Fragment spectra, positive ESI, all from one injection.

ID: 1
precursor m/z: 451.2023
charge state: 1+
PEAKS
451.2016 : 30.6 [precursor]
225.1021 : 7.8 [C14H13N2O+]
224.0944 : 15.0 [C14H12N2O+•]
223.0866 : 100.0 [C14H11N2O+]
Result: Ion formula C29H27N2O3+; adduct and structure open. This ion alone may not settle the call. (p = 0.92). RT 416 s.

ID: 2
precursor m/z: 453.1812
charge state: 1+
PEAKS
453.1793 : 100.0 [precursor]
435.1706 : 61.1 [C21H20FN8O2+]
435.1142 : 4.3
417.1589 : 6.3 [C21H18FN8O+]
389.1622 : 6.6
348.1261 : 4.4 [C19H15FN5O+]
308.0033 : 5.5
307.9744 : 9.2
307.9398 : 8.8
261.0662 : 28.1
249.0664 : 3.8 [C15H9N2O2+]
239.0823 : 8.7 [C14H11N2O2+]
235.0871 : 12.1 [C15H11N2O+]
233.0702 : 5.4 [C8H6FN8+]
223.0864 : 5.3
183.0795 : 4.0 [C6H8FN6+]
155.0853 : 6.0 [C12H11+]
145.1011 : 6.2 [C11H13+]
129.0703 : 4.8 [C10H9+]
76.9945 : 4.8
76.9907 : 7.5
76.9856 : 4.6
Result: Best formula C21H21FN8O3 as [M+H]+; not identified further. RT 409 s.

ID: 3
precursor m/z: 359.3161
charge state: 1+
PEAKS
341.3051 : 100.0 [C21H41O3+]
308.0194 : 4.8
307.9855 : 6.5
307.9357 : 4.5
285.2780 : 7.4
267.2683 : 17.1 [C18H35O+]
151.1481 : 4.4 [C11H19+]
137.1328 : 8.1 [C10H17+]
123.1172 : 18.8 [C9H15+]
111.1174 : 15.8 [C8H15+]
109.1016 : 36.3 [C8H13+]
97.1017 : 35.2 [C7H13+]
95.0860 : 66.7 [C7H11+]
85.1018 : 50.8 [C6H13+]
83.0862 : 26.2 [C6H11+]
81.0705 : 39.4 [C6H9+]
76.9977 : 4.2
Result: Tentative: MG 18:0 (C21H42O4, [M+H]+). RT 456 s.

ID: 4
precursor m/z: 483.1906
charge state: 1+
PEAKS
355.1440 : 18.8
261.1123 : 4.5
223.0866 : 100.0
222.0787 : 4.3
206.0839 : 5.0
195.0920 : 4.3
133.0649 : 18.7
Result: No confident match or formula. RT 417 s.

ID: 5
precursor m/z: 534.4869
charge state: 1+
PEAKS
534.4865 : 73.7 [precursor]
268.2363 : 4.6
256.2637 : 100.0 [C16H34NO+]
228.2322 : 11.5 [C14H30NO+]
Result: Ion formula C32H65NNaO3+; adduct and structure open. This ion alone may not settle the call. (p = 0.97). RT 417 s.

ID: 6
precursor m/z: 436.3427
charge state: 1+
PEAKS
308.0145 : 6.8
307.9810 : 12.6
307.9379 : 6.6
167.0342 : 15.0 [C8H7O4+]
149.0234 : 100.0 [C8H5O3+]
77.0007 : 5.1
Result: Ion formula C26H46NO4+; adduct and structure open. (p = 0.93). RT 470 s.
Candidates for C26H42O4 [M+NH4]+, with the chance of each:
- Dinonyl phthalate, CCCCCCCCCOC(=O)c1ccccc1C(=O)OCCCCCCCCC 10%
- 2-octadecoxycarbonylbenzoic acid, CCCCCCCCCCCCCCCCCCOC(=O)c1ccccc1C(=O)O 7%
- bis(2-ethylheptyl) benzene-1,2-dicarboxylate, CCCCCC(CC)COC(=O)c1ccccc1C(=O)OCC(CC)CCCCC 4%
- Octyl decyl phthalate, CCCCCCCCCCOC(=O)c1ccccc1C(=O)OCCCCCCCC 4%
- 2-(16-methylheptadecan-7-yloxycarbonyl)benzoic acid, CCCCCCC(CCCCCCCCC(C)C)OC(=O)c1ccccc1C(=O)O 4%
- other 71%

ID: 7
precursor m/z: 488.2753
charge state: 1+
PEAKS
488.2744 : 31.9 [precursor]
445.2325 : 100.0 [C20H39NaO7P+]
427.2218 : 26.9 [C20H37NaO6P+]
365.2653 : 6.2
325.2737 : 35.7
195.0032 : 7.1 [C3H9NaO6P+]
176.9925 : 4.7 [C3H7NaO5P+]
120.9667 : 15.2
Result: Ion C22H44NNaO7P+, likely [M+Na]+ of C22H44NO7P; structure open. (p = 0.99). RT 399 s.

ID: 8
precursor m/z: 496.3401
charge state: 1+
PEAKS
496.3390 : 23.8 [precursor]
478.3311 : 7.1 [C24H49NO6P+]
184.0734 : 100.0 [C5H15NO4P+]
125.0000 : 6.6 [C2H6O4P+]
104.1074 : 81.9 [C5H14NO+]
86.0970 : 19.4 [C5H12N+]
Result: [M+H]+ of LPC 16:0, C24H50NO7P (rule-based lipid annotation). RT 403 s.

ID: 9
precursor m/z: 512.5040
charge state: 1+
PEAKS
512.5038 : 100.0 [precursor]
311.2941 : 4.8
283.2630 : 76.3
274.2740 : 5.0 [C16H36NO2+]
256.2634 : 80.4 [C16H34NO+]
228.2321 : 5.1 [C14H30NO+]
102.0917 : 8.5 [C5H12NO+]
88.0762 : 9.4 [C4H10NO+]
Result: Ion formula C32H66NO3+; adduct and structure open. (p = 0.99). RT 413 s.

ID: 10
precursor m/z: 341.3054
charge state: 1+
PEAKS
341.3050 : 100.0 [precursor]
294.3050 : 4.5
201.8821 : 3.6
163.0662 : 3.6
111.1166 : 5.0 [C8H15+]
109.1013 : 6.2 [C8H13+]
97.1016 : 8.2 [C7H13+]
95.0861 : 13.4 [C7H11+]
85.1018 : 14.8 [C6H13+]
83.0862 : 4.4 [C6H11+]
81.0706 : 12.3 [C6H9+]
Result: Ion formula C21H41O3+; adduct and structure open. (p = 0.99). RT 457 s.

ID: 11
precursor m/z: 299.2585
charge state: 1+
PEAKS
299.2569 : 27.0 [precursor]
281.2473 : 19.6
263.2362 : 35.5
253.2522 : 15.4
245.2258 : 43.0
163.1484 : 17.5 [C12H19+]
161.1328 : 15.4 [C12H17+]
155.1429 : 27.8 [C10H19O+]
149.1326 : 18.2 [C11H17+]
147.1172 : 18.4 [C11H15+]
141.1274 : 43.2 [C9H17O+]
133.1015 : 22.0 [C10H13+]
123.1175 : 33.4 [C9H15+]
121.1014 : 16.8 [C9H13+]
111.1168 : 28.8 [C8H15+]
109.1015 : 54.6 [C8H13+]
107.0860 : 17.6 [C8H11+]
97.1017 : 58.7 [C7H13+]
95.0861 : 100.0 [C7H11+]
93.0704 : 15.3 [C7H9+]
83.0861 : 59.2 [C6H11+]
81.0706 : 87.8 [C6H9+]
Result: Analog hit: FA 18:2 | [M+H]+ | delta +18.0106 | +H2O. 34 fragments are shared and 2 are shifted. Ion formula C18H35O3+. Probably water added: a hydrated form, or a less dehydrated ion of the same compound; the site is not known. Treat the relationship as a lead only. RT 400 s.

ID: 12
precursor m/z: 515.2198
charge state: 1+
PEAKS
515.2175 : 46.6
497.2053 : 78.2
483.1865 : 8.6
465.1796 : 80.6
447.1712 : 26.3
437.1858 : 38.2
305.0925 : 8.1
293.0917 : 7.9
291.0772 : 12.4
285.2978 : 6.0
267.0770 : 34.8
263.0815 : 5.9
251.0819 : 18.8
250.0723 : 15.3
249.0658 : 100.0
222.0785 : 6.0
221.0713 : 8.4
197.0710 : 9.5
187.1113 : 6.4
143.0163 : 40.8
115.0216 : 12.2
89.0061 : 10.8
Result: Unassigned. RT 409 s.

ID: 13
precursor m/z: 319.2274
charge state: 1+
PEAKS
319.2258 : 100.0 [precursor]
301.2168 : 34.1 [C20H29O2+]
273.2213 : 64.9 [C19H29O+]
263.1641 : 20.6 [C16H23O3+]
255.2108 : 50.1 [C19H27+]
245.2262 : 5.1
217.1593 : 11.6 [C15H21O+]
199.1480 : 10.9 [C15H19+]
193.1221 : 19.4
173.1329 : 9.0 [C13H17+]
163.1116 : 9.3 [C11H15O+]
159.1170 : 5.3 [C12H15+]
151.1116 : 16.0 [C10H15O+]
149.0967 : 7.0 [C10H13O+]
147.1170 : 14.7 [C11H15+]
133.1012 : 13.9 [C10H13+]
123.1170 : 19.9 [C9H15+]
123.0805 : 24.2
121.1012 : 5.3 [C9H13+]
109.1018 : 23.1 [C8H13+]
105.0703 : 4.9
95.0859 : 5.1 [C7H11+]
Result: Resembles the [M+H-H2O]+ spectrum of 7-hydroxy-1,4a-dimethyl-9-oxo-7-propan-2-yl-2,3,4,4b,5,6,10,10a-octahydrophenanthrene-1-carboxylic acid (CC(C)C1(O)C=C2C(=O)CC3C(C)(C(=O)O)CCCC3(C)C2CC1, m/z 317.2111); the precursor differs by +H2. 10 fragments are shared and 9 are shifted. Ion formula C20H31O3+. The scaffold is a hypothesis. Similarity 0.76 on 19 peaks. RT 415 s.

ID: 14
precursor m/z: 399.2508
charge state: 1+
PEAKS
399.2507 : 8.3 [precursor]
381.1236 : 17.1
363.1127 : 56.5
307.1230 : 4.4
299.1616 : 47.7
249.0659 : 8.5
199.0730 : 100.0 [C6H16O5P+]
143.0105 : 14.4 [C2H8O5P+]
124.9998 : 6.0 [C2H6O4P+]
101.0965 : 34.0 [C6H13O+ from *CCOCCCC]
98.9846 : 16.8 [H4O4P+]
83.0861 : 24.2 [C6H11+]
Result: Tri(butoxyethyl)phosphate, CCCCOCCOP(=O)(OCCOCCCC)OCCOCCCC; C18H39O7P, [M+H]+. No standard was run. Likely class: Organic phosphoric acids and derivatives. (p = 0.91). RT 412 s.
Candidates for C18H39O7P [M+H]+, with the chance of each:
- Tri(butoxyethyl)phosphate, CCCCOCCOP(=O)(OCCOCCCC)OCCOCCCC 91%
- other 9%

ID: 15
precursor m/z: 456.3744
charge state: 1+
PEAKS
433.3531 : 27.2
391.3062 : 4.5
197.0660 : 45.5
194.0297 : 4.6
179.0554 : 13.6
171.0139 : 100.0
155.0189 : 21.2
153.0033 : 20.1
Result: Not annotated. RT 447 s.

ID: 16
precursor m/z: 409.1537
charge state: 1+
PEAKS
409.1539 : 29.4 [precursor]
406.4367 : 4.4
391.1447 : 47.8 [C19H16FN8O+]
376.1201 : 9.2
374.1417 : 6.1
373.1329 : 13.6 [C19H14FN8+]
363.1480 : 10.3 [C18H16FN8+]
362.1404 : 6.1
308.0121 : 4.6
307.9848 : 5.6
307.9559 : 6.2
251.0816 : 8.6
248.0958 : 6.9 [C11H11FN5O+]
247.0858 : 4.2 [C9H8FN8+]
235.0866 : 100.0
222.0785 : 6.9
219.0921 : 7.2 [C15H11N2+]
207.0918 : 38.0 [C14H11N2+]
183.0814 : 6.9
115.0543 : 7.5 [C9H7+]
76.9969 : 5.9
76.9897 : 4.1
Result: Ion C19H18FN8O2+; neutral C19H17FN8O2, RDBE 15; structure open. RT 413 s.

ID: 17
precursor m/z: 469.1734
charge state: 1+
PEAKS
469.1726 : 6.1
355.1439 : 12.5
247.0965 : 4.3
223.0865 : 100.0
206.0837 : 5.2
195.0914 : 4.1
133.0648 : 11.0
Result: No annotation. RT 400 s.

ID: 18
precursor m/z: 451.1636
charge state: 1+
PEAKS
451.1647 : 100.0 [precursor]
433.1542 : 27.3 [C18H19F2N8O3+]
415.1405 : 6.9 [C18H18FN7O4+•]
373.1323 : 5.2
364.1193 : 3.8 [C17H13FN8O+•]
350.1048 : 9.3
349.0957 : 6.1 [C16H10FN8O+]
321.1022 : 5.1
308.0016 : 6.6
307.9724 : 6.5
307.9440 : 6.8
261.1028 : 5.3
261.0645 : 5.8 [C9H6FN8O+]
235.0861 : 11.9
223.0864 : 13.7
205.0789 : 3.9
199.0759 : 13.8
171.0803 : 11.3
155.0851 : 9.4
153.0695 : 4.8
143.0857 : 6.4
76.9941 : 4.3
Result: Formula C18H20F2N8O4 ([M+H]+), rings plus double bonds: 12. No structure assigned. RT 404 s.

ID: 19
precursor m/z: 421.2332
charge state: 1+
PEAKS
421.2325 : 100.0 [precursor]
403.1053 : 1.8
321.1436 : 28.9 [C12H27NaO6P+]
221.0549 : 10.7 [C6H15NaO5P+]
203.0701 : 2.2
203.0442 : 5.8 [C6H13NaO4P+]
146.9818 : 35.3 [C2H5NaO4P+]
141.0884 : 1.7 [C6H14NaO2+]
Result: Ion C18H39NaO7P+, likely [M+Na]+ of C18H39O7P; structure open. Likely class: Organic phosphoric acids and derivatives. (p = 1.00). RT 412 s.
Candidates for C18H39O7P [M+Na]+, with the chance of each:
- Tri(butoxyethyl)phosphate, CCCCOCCOP(=O)(OCCOCCCC)OCCOCCCC 17%
- other 83%

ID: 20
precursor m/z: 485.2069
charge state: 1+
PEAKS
485.2064 : 15.1 [precursor]
467.1964 : 83.0 [C29H27N2O4+]
449.1859 : 100.0 [C29H25N2O3+]
439.2016 : 8.5 [C28H27N2O3+]
431.1743 : 4.4
423.2070 : 31.8 [C28H27N2O2+]
421.1910 : 65.2 [C28H25N2O2+]
317.0920 : 8.5 [C19H13N2O3+]
305.0919 : 4.9
303.0764 : 20.3 [C18H11N2O3+]
291.0758 : 12.9
277.0971 : 5.3 [C17H13N2O2+]
267.0764 : 28.4 [C15H11N2O3+]
256.2635 : 19.6
251.0811 : 4.2
249.0659 : 53.9 [C15H9N2O2+]
225.0930 : 7.2
224.0902 : 11.8
223.0864 : 17.0 [C14H11N2O+]
159.1171 : 11.8 [C12H15+]
145.1012 : 6.7 [C11H13+]
131.0855 : 4.5 [C10H11+]
Result: Ion C29H29N2O5+, likely [M+H]+ of C29H28N2O5; structure open. (p = 0.95). RT 417 s.

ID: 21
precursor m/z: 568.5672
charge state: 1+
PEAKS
568.5662 : 100.0 [precursor]
312.3259 : 28.8
311.2942 : 51.7
311.2572 : 2.7
307.9709 : 4.1
307.9343 : 4.2
307.8778 : 2.6
302.3055 : 2.9 [C18H40NO2+]
284.2947 : 61.9 [C18H38NO+]
283.2633 : 28.3 [C18H35O2+]
102.0919 : 7.4
88.0763 : 11.0
85.1019 : 3.2 [C6H13+]
76.9896 : 2.7
Result: Ion formula C36H74NO3+; adduct and structure open. Likely class: Fatty Acyls. (p = 0.99). RT 436 s.

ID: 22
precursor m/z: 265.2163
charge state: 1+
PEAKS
265.2162 : 100.0 [precursor]
209.1537 : 3.7 [C13H21O2+]
195.1380 : 17.0 [C12H19O2+]
181.1223 : 52.8 [C11H17O2+]
167.1066 : 2.4 [C10H15O2+]
123.0442 : 3.3 [C7H7O2+]
111.0444 : 22.4 [C6H7O2+]
107.0496 : 2.3 [C7H7O+]
85.1018 : 7.2 [C6H13+]
Result: Ion formula C17H29O2+; adduct and structure open. (p = 1.00). RT 412 s.

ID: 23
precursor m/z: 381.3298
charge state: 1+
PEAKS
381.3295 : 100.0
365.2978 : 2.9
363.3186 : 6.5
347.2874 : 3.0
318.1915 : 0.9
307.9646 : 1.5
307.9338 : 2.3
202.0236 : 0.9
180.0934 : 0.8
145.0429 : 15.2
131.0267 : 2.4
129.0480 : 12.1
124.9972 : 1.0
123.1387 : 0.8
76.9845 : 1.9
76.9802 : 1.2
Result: No annotation. RT 396 s.

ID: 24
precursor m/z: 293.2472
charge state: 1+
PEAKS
293.2473 : 100.0 [precursor]
209.1535 : 51.3 [C13H21O2+]
195.1379 : 17.4 [C12H19O2+]
123.0441 : 3.1 [C7H7O2+]
111.0443 : 17.6 [C6H7O2+]
107.0494 : 3.5 [C7H7O+]
85.1017 : 9.4 [C6H13+]
Result: Ion C19H33O2+, likely [M+H]+ of C19H32O2; structure open. (p = 0.96). RT 422 s.
Candidates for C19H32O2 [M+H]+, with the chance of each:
- 2-hexyl-5-heptylresorcinol, CCCCCCCc1cc(O)c(CCCCCC)c(O)c1 30%
- CCCCCCCc1c(O)cc(CCCC(C)C)cc1O (in silico) 7%
- other 63%

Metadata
Sample origin: Pseudomonas chlororaphis
Mass spectrometer: Q-Exactive
Study design: Non-targeted MS/MS screening of three Pseudomonas isolates from agricultural soils that produce surfactant molecules. Cultures of each strain were analysed, apparently at different conditions or extraction types, alongside blanks and a QC.
Strain: SMMP3
Project: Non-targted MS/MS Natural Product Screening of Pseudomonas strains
